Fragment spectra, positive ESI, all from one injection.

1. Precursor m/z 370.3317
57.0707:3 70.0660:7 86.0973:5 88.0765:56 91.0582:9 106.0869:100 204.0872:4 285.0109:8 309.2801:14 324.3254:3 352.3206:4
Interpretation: C22H43NO3, [M+H]+: FA 18:1 amide of diethanolamine or an isomer (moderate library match). The chain is known only by its carbons and double bonds. Compound class: N-acyl amide. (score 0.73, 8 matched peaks). Eluted at 2117 s.

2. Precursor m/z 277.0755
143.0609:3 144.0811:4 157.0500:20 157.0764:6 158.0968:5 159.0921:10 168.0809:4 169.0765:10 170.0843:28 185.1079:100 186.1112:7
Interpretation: C12H13N4O2S+ fits the precursor and fragments; [M+H]+ of C12H12N4O2S. Structure not assigned. Eluted at 2117 s.

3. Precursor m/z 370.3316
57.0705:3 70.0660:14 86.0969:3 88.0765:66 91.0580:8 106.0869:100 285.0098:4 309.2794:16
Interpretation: Lipid FA 18:1 amide of diethanolamine (C22H43NO3, [M+H]+); chains and positions are not fixed. Confidence 0.90. Eluted at 2118 s.

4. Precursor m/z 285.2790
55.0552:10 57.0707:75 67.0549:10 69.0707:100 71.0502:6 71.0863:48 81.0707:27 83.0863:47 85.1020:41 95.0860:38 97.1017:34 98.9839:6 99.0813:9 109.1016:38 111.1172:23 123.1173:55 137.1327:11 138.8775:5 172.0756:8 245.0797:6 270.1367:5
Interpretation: Ion C18H37O2+, likely [M+H]+ of C18H36O2; structure open. Confidence 0.95. Eluted at 2120 s.

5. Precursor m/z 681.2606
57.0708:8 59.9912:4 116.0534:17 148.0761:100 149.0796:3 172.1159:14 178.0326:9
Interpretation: Not annotated. Eluted at 2153 s.

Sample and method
Source given for the study: environmental samples
Method: hydroxyl derivatization
Material: fracking fluid
Study: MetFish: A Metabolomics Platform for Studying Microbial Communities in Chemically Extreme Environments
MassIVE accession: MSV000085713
